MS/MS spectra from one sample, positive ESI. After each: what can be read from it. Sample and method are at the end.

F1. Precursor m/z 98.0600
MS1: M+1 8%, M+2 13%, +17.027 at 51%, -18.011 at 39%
STRONG, over 25% | 98.0601 [precursor]
WEAK, up to 25% | 54.8979 / 70.0655 [C4H8N+ (loss of CO)] / 88.9473
ID: Ion formula C5H8NO+; adduct and structure open. Estimated probability 0.92. tR 31.0 min. Energy setting: 53.
Possible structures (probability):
Proline, O=C(O)C1CCCN1 as [M+H-H2O]+, p=11%
3-prop-2-enylaziridin-2-one, C=CCC1NC1=O as [M+H]+, p=3%
other, p=86%

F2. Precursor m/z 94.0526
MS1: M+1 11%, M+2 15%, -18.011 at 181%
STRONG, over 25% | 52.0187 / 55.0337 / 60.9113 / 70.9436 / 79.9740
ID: Not annotated. tR 26.9 min. Energy setting: 53.

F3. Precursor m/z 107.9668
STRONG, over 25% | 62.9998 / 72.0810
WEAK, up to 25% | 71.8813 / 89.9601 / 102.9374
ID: No annotation. tR 27.4 min. Energy setting: 53.

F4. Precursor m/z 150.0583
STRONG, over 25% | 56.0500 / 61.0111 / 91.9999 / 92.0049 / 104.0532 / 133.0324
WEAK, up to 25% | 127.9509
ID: Not annotated. tR 28.5 min. Energy setting: 53.

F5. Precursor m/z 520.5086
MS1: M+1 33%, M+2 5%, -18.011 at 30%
STRONG, over 25% | 92.0008 / 520.5085 [precursor]
WEAK, up to 25% | 55.0548 [C4H7+] / 57.0703 [C4H9+] / 65.0391 [C5H5+] / 66.0224 / 67.0545 [C5H7+] / 69.0703 [C5H9+] / 79.0542 [C6H7+] / 81.0702 [C6H9+] / 82.0654 [C5H8N+] / 85.9618 / 93.0704 [C7H9+] / 95.0495 [C6H7O+] / 95.0859 [C7H11+] / 187.1453 / 224.1388 / 264.2685 [C18H34N+] / 318.7408 / 343.3551 / 452.1816
ID: ceramide; Cer 18:1;O2/16:0; C34H67NO3; [M+H-H2O]+. tR 26.6 min. Energy setting: 53.

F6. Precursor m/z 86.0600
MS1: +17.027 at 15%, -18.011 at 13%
STRONG, over 25% | 58.0654 [C3H8N+ (loss of CO)] / 86.0601 [precursor]
WEAK, up to 25% | 62.9758 / 68.0498 [C4H6N+ (loss of H2O)] / 77.0956
ID: Ion formula C4H8NO+; adduct and structure open. Estimated probability 0.99. tR 28.3 min. Energy setting: 53.
Possible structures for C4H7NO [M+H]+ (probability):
2-(methylamino)cyclopropan-1-one, CNC1CC1=O, p=12%
2-aminobut-3-enal, C=CC(N)C=O, p=3%
other, p=85%

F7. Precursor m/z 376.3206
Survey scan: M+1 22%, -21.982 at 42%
STRONG, over 25% | 72.0809 [C4H10N+] / 91.0543 [C7H7+] / 92.0033 / 114.0664 / 376.3231 [precursor]
WEAK, up to 25% | 55.0183 [C3H3O+] / 55.0546 [C4H7+] / 67.0545 [C5H7+] / 69.0697 [C5H9+] / 79.0542 [C6H7+] / 81.0701 [C6H9+] / 90.0912 [C4H12NO+] / 119.0849 [C9H11+]
ID: Ion C24H42NO2+, likely [M+H]+ of C24H41NO2; structure open. Class: Fatty Acyls. Estimated probability 0.92. tR 26.6 min. Energy setting: 53.
Possible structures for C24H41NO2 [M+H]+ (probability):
CCCCCC=CCC=CCC=CCC=CCCCC(=O)OCCN(C)C, p=46%
CCCCCCC#CC1CCCC1CC=CCCCC(=O)OCCN(C)C, p=9%
N-(4-hydroxybutyl)icosa-5,8,11,14-tetraenamide, CCCCCC=CCC=CCC=CCC=CCCCC(=O)NCCCCO, p=8%
other, p=37%

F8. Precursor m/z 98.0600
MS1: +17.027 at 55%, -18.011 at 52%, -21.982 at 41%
STRONG, over 25% | 98.0602 [precursor]
WEAK, up to 25% | 58.0383 / 68.9494 / 70.0653 [C4H8N+ (loss of CO)]
ID: Ion formula C5H8NO+; adduct and structure open. Estimated probability 1.00. tR 29.9 min. Energy setting: 53.
Possible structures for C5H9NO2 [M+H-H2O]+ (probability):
Proline, O=C(O)C1CCCN1, p=10%
other, p=90%

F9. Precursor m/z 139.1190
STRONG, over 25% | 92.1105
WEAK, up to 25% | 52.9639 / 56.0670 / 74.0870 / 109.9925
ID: Unassigned. tR 24.4 min. Energy setting: 53.

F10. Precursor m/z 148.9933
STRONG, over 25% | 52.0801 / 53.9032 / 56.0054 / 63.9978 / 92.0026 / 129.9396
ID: No annotation. tR 29.9 min. Energy setting: 53.

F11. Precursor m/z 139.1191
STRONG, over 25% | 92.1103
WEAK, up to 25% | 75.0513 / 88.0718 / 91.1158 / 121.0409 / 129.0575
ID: No annotation. tR 25.6 min. Energy setting: 53.

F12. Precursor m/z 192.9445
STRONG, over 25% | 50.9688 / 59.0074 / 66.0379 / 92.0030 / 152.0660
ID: No confident match or formula. tR 25.4 min. Energy setting: 53.

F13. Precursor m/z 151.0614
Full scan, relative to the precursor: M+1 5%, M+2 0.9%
STRONG, over 25% | 151.0617 [precursor]
WEAK, up to 25% | 54.0343 [C3H4N+ (loss of C3H3N3O)] / 54.9814 / 55.0295 [C2H3N2+ (loss of C4H4N2O)] / 63.9453 / 67.0292 [C3H3N2+ (loss of C3H4N2O)] / 69.0448 [C3H5N2+ (loss of C3H2N2O)] / 79.0291 [C4H3N2+ (loss of C2H4N2O)] / 81.0446 [C4H5N2+ (loss of C2H2N2O)] / 82.0399 [C3H4N3+ (loss of C3H3NO)] / 94.0401 [C4H4N3+ (loss of C2H3NO)] / 96.0559 [C4H6N3+ (loss of C2HNO)] / 106.0404 [C5H4N3+ (loss of CH3NO)] / 108.0555 [C5H6N3+ (loss of HNCO)] / 110.0351 [C4H4N3O+ (loss of C2H3N)] / 124.0506 [C5H6N3O+ (loss of HCN)] / 126.0654 / 133.0509 [C6H5N4+ (loss of H2O)]
ID: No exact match. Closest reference: 1-Methylxanthine, Cn1c(=O)[nH]c2[nH]cnc2c1=O ([M+H]+ 167.0564), shifted by -15.9949 (-O). (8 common, 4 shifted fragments) That gives C6H6N4O ([M+H]+). The scaffold is a hypothesis. tR 30.8 min. Energy setting: 53.

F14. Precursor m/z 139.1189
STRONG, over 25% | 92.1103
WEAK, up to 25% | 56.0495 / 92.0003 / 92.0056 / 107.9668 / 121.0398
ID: Unknown. tR 27.1 min. Energy setting: 53.

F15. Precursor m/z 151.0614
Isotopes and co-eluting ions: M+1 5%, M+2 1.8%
STRONG, over 25% | 151.0616 [precursor]
WEAK, up to 25% | 55.0295 [C2H3N2+ (loss of C4H4N2O)] / 67.0292 / 69.0448 [C3H5N2+ (loss of C3H2N2O)] / 79.0291 [C4H3N2+ (loss of C2H4N2O)] / 81.0449 / 82.0400 [C3H4N3+ (loss of C3H3NO)] / 94.0402 [C4H4N3+ (loss of C2H3NO)] / 96.0554 [C4H6N3+ (loss of C2HNO)] / 106.0403 [C5H4N3+ (loss of CH3NO)] / 108.0559 [C5H6N3+ (loss of HNCO)] / 110.0351 [C4H4N3O+ (loss of C2H3N)] / 124.0505 [C5H6N3O+ (loss of HCN)] / 126.0663 / 133.0511 [C6H5N4+ (loss of H2O)]
ID: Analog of 3-methyladenine (Cn1cnc(N)c2ncnc1-2); mass difference +0.9840, +O -HN. (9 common, 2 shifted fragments) Ion C6H7N4O+, neutral C6H6N4O. Treat the relationship as a lead only. tR 31.2 min. Energy setting: 53.

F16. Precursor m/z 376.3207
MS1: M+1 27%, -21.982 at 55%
STRONG, over 25% | 72.0809 [C4H10N+] / 91.0542 [C7H7+] / 92.0012 / 376.3230 [precursor]
WEAK, up to 25% | 59.0848 [C4H11+] / 67.0543 [C5H7+] / 69.0703 [C5H9+] / 70.0652 [C4H8N+] / 79.0544 [C6H7+] / 90.0917 [C4H12NO+] / 95.0495 [C6H7O+] / 99.0443 [C5H7O2+] / 114.0664 / 176.0479
ID: Ion C24H42NO2+, likely [M+H]+ of C24H41NO2; structure open. Class: Fatty Acyls. Estimated probability 0.92. tR 29.3 min. Energy setting: 53.
Possible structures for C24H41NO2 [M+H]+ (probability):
CCCCCC=CCC=CCC=CCC=CCCCC(=O)OCCN(C)C, p=46%
CCCCCCC#CC1CCCC1CC=CCCCC(=O)OCCN(C)C, p=9%
N-(4-hydroxybutyl)icosa-5,8,11,14-tetraenamide, CCCCCC=CCC=CCC=CCC=CCCCC(=O)NCCCCO, p=8%
other, p=37%

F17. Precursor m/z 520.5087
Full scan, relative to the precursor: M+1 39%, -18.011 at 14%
STRONG, over 25% | 520.5100 [precursor]
WEAK, up to 25% | 55.0545 [C4H7+] / 62.9986 / 67.0544 [C5H7+] / 69.0700 [C5H9+] / 70.0660 [C4H8N+] / 79.0543 [C6H7+] / 81.0700 [C6H9+] / 82.0649 [C5H8N+] / 83.0858 [C6H11+] / 91.0541 [C7H7+] / 92.0054 / 93.0700 [C7H9+] / 264.2684 [C18H34N+]
ID: Cer 18:1;O2/16:0, C34H67NO3, [M+H-H2O]+; ceramide by its class-specific fragments. tR 25.1 min. Energy setting: 53.

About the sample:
Acquired on: Thermo Q Exactive Orbitrap
Preparation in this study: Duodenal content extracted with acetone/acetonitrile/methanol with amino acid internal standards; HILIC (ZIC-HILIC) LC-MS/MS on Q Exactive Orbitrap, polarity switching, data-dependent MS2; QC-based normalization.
Sample: run type: pooled QC; material: Duodenum; sample source: Quality Control; treatment group: Quality Control; chromatography: HILIC; Merck SeQuant ZIC-HILIC (150 x 2.1 mm, 5 µm)
Dataset: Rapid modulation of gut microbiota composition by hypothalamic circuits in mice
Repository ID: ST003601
